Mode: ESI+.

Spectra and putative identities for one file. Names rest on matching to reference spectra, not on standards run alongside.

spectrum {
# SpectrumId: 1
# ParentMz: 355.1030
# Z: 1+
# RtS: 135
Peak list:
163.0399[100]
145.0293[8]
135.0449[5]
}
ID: Characteristic ions: 163.0399 caffeoyl acylium. [M+H]+, C16H18O9, O=C(C=Cc1ccc(O)c(O)c1)OC1CC(O)(C(=O)O)CC(O)C1O, Chlorogenic Acid [level 2] Ambiguous: Cryptochlorogenic acid (O=C(C=Cc1ccc(O)c(O)c1)OC1C(O)CC(O)(C(=O)O)CC1O) fits too. Compound class: Organic oxygen compounds / Organooxygen compounds.

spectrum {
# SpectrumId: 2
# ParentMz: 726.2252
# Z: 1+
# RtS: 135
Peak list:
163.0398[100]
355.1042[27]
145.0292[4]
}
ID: Fragments: 355.1042 C16H19O9+, 163.0398 C9H7O3+. Ion C32H40NO18+, likely [M+NH4]+ of C32H36O18; structure open. Class: Organooxygen compounds.

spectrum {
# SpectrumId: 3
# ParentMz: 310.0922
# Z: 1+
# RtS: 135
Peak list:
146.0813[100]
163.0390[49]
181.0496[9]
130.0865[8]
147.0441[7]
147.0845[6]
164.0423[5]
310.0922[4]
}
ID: Peaks explained: 181.0496 C9H9O4+, 163.0390 C9H7O3+, 147.0441 C9H7O2+, 146.0813 C6H12NO3+, 130.0865 C6H12NO2+. Precursor ion composition C14H16NO7+; no structure assigned.

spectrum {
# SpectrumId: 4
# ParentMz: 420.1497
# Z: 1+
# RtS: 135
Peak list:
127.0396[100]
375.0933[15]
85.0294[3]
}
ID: Fragments: 375.0933 C15H19O11+, 127.0396 C6H7O3+. Ion formula probably C17H26NO11+.

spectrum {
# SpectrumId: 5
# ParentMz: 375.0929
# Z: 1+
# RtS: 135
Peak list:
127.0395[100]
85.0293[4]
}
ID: Composition C15H19O11+; not identified further. Possibly an in-source product of 4.

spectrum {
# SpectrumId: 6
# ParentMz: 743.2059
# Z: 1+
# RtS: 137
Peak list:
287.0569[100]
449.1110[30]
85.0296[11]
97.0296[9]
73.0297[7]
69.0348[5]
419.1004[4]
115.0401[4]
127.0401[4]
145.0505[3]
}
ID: Assigned ions: 449.1110 C21H21O11+, 287.0569 C15H11O6+. Composition C32H39O20+; not identified further. Class: Flavonoids.

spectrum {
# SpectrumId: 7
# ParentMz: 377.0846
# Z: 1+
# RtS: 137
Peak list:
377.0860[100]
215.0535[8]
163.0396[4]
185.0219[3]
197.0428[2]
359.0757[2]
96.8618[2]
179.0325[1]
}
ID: The precursor loses C9H6O3 (a caffeoyl unit) to 215.0535. Diagnostic: 163.0396 caffeoyl acylium. C16H18O9, seen as [M+Na]+. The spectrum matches Chlorogenic Acid, O=C(C=Cc1ccc(O)c(O)c1)OC1CC(O)(C(=O)O)CC(O)C1O (MSI level 2). Class: Organic oxygen compounds / Organooxygen compounds.

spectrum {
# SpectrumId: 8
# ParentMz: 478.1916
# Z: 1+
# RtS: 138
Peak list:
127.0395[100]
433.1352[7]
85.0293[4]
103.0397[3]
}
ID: Peaks explained: 433.1352 C18H25O12+, 127.0395 C6H7O3+, 85.0293 C4H5O2+. Ion C20H32NO12+, likely [M+NH4]+ of C20H28O12; structure open.

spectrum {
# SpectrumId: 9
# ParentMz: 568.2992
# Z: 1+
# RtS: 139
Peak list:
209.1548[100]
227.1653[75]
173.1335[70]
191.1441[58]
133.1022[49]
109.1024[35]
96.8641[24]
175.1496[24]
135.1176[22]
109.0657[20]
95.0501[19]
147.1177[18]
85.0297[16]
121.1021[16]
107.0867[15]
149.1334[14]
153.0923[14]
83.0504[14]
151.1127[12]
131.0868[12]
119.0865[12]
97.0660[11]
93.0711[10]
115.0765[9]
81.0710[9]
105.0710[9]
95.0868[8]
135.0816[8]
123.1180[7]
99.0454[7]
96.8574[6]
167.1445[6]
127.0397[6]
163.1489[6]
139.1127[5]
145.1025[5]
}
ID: Peaks explained: 227.1653 C13H23O3+, 209.1548 C13H21O2+. Ion C25H46NO13+, likely [M+NH4]+ of C25H42O13; structure open.

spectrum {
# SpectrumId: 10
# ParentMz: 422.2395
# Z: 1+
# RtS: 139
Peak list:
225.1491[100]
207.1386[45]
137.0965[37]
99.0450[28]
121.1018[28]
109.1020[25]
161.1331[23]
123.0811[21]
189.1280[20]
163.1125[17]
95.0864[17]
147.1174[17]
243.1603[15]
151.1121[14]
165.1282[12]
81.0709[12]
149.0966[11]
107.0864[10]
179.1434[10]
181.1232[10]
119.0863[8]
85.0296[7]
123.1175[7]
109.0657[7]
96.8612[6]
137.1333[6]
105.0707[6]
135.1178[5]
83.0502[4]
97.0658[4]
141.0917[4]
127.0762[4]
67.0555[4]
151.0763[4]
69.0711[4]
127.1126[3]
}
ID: Peaks explained: 225.1491 C13H21O3+, 207.1386 C13H19O2+, 137.0965 C9H13O+, 99.0450 C5H7O2+. Ion C19H36NO9+, likely [M+NH4]+ of C19H32O9; structure open.

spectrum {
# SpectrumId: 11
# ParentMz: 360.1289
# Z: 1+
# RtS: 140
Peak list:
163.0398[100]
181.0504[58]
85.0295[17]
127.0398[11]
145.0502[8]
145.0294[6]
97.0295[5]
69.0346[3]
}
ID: Main product ions: 181.0504 C9H9O4+, 163.0398 C9H7O3+, 127.0398 C6H7O3+, 85.0295 C4H5O2+. Composition C15H22NO9+; not identified further. Class: Organooxygen compounds.

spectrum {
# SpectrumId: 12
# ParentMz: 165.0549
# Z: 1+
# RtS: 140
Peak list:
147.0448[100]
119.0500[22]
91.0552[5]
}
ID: Fragments: 147.0448 C9H7O2+, 119.0500 C8H7O+, 91.0552 C7H7+. Composition C9H9O3+; not identified further.

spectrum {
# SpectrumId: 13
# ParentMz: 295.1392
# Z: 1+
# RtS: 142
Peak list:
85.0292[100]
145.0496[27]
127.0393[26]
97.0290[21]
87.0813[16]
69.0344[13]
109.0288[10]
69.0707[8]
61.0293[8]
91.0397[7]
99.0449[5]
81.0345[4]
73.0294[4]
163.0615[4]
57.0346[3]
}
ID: Assigned ions: 145.0496 C6H9O4+, 127.0393 C6H7O3+, 97.0290 C5H5O2+, 85.0292 C4H5O2+. Ion C12H23O8+, likely [M+H]+ of C12H22O8; structure open.

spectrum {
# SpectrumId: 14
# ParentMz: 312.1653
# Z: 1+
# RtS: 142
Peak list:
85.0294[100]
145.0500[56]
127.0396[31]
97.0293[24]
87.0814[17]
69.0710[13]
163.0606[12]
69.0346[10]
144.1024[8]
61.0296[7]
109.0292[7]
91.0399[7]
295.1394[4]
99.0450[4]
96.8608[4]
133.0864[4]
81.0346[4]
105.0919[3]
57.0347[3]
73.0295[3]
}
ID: Peaks explained: 145.0500 C6H9O4+, 127.0396 C6H7O3+, 97.0293 C5H5O2+, 85.0294 C4H5O2+. Ion C12H26NO8+, likely [M+NH4]+ of C12H22O8; structure open.

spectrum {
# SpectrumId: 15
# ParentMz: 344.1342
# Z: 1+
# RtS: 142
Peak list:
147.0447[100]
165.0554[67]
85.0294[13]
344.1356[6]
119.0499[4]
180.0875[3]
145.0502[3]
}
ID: Peaks explained: 165.0554 C9H9O3+, 147.0447 C9H7O2+, 119.0499 C8H7O+, 85.0294 C4H5O2+. Composition C15H22NO8+; not identified further. Class: Organooxygen compounds.

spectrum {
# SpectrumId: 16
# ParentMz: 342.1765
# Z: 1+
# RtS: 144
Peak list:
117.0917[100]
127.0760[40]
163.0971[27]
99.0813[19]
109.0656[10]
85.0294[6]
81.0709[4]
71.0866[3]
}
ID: Fragments: 163.0971 C7H15O4+, 127.0760 C7H11O2+, 117.0917 C6H13O2+. Ion C13H28NO9+, likely [M+NH4]+ of C13H24O9; structure open. Class: Fatty Acyls.

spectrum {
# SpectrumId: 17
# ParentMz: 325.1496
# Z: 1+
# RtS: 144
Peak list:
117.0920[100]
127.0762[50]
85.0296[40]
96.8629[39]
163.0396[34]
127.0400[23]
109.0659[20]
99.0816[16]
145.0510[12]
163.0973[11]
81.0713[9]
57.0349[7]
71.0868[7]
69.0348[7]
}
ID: Peaks explained: 127.0762 C7H11O2+, 117.0920 C6H13O2+. Ion C13H25O9+, likely [M+H]+ of C13H24O9; structure open.

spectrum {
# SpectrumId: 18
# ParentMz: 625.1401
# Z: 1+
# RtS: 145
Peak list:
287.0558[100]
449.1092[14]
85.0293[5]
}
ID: Fragments: 449.1092 C21H21O11+, 287.0558 C15H11O6+, 85.0293 C4H5O2+. Ion C27H29O17+, likely [M+H]+ of C27H28O17; structure open. Class: Flavonoids.
